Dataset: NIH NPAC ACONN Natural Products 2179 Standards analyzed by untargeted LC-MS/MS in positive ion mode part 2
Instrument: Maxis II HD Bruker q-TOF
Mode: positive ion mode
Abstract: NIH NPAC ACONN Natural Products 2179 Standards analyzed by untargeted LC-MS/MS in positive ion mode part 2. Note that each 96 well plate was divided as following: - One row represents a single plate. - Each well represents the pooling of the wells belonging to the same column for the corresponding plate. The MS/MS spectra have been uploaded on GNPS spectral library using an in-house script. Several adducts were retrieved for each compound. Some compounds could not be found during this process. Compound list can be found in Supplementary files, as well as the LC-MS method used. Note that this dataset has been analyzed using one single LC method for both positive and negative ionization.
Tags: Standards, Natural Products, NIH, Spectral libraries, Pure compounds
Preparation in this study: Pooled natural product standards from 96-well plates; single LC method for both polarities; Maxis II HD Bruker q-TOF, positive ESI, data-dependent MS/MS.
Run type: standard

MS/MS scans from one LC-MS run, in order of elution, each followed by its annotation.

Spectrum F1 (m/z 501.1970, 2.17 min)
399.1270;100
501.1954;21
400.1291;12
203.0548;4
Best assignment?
Likely formula C21H34O12 ([M+Na]+, ion C21H34NaO12+). Estimated probability 0.97.
Possible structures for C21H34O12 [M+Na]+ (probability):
  Kanokoside B, CC(C)CC(=O)OC1OC=C(COC2OC(CO)C(O)C(O)C2O)C2CC(O)C(O)(CO)C12 (0.13)
  none of these (0.87)

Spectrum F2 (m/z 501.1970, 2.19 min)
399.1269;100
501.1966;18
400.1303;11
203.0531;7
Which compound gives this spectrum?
Likely formula C21H34O12 ([M+Na]+, ion C21H34NaO12+). Estimated probability 0.97.
Possible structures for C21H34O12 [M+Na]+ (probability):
  Kanokoside B, CC(C)CC(=O)OC1OC=C(COC2OC(CO)C(O)C(O)C2O)C2CC(O)C(O)(CO)C12 (0.13)
  none of these (0.87)

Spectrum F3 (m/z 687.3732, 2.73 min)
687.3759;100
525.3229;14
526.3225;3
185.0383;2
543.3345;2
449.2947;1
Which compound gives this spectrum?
Likely formula C36H56O11 ([M+Na]+, ion C36H56NaO11+). Estimated probability 0.91.

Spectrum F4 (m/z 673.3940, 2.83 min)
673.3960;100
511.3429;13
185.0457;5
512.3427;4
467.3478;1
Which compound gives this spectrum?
Likely formula C36H58O10 ([M+Na]+, ion C36H58NaO10+). Estimated probability 0.98.
Possible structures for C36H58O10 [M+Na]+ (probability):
  Pedunculoside, CC1CCC2(C(=O)OC3OC(CO)C(O)C(O)C3O)CCC3(C)C(=CCC4C5(C)CCC(O)C(C)(CO)C5CCC43C)C2C1(C)O (0.07)
  CC1C(CO)CCC2(C(=O)OC3OC(CO)C(O)C(O)C3O)CCC3(C)C(=CCC4C5(C)CC(O)C(O)C(C)(C)C5CCC43C)C12 (0.04)
  Rosamultin, CC1CCC2(C(=O)OC3OC(CO)C(O)C(O)C3O)CCC3(C)C(=CCC4C5(C)CC(O)C(O)C(C)(C)C5CCC43C)C2C1(C)O (0.03)
  none of these (0.86)

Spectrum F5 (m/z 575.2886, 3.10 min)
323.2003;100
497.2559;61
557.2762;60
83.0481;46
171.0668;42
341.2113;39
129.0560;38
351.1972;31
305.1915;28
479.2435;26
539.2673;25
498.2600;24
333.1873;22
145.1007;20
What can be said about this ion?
[M+H]+ of C31H42O10: Asclepin, CC(=O)OC1CC(C)OC2OC3CC4CCC5C(CCC6(C)C(C7=CC(=O)OC7)CCC56O)C4(C=O)CC3OC12O, or an isomer much like it. Estimated probability 1.00.
Possible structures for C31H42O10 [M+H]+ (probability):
  Asclepin, CC(=O)OC1CC(C)OC2OC3CC4CCC5C(CCC6(C)C(C7=CC(=O)OC7)CCC56O)C4(C=O)CC3OC12O (0.41)
  CC(=O)OC1CC(C)OC2OC3CC4(C=O)C(CCC5C4CCC4(C)C(C6=CC(=O)OC6)CCC54O)CC3OC12O (0.19)
  none of these (0.40)

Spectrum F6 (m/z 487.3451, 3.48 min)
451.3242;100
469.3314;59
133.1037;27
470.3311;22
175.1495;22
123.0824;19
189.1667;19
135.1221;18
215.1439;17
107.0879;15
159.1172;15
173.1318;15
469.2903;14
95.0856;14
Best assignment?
Composition C30H47O5+; not identified further. Estimated probability 0.91.

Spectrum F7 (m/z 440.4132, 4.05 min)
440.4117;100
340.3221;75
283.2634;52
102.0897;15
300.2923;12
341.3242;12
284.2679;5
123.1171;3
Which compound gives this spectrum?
Likely formula C27H53NO3 ([M+H]+, ion C27H54NO3+). Estimated probability 0.93.
Possible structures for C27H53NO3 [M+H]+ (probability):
  CCCCCCCCCCCCCCCC(=O)OCCN1C(C)(C)CC(O)CC1(C)C (in silico) (0.20)
  none of these (0.80)
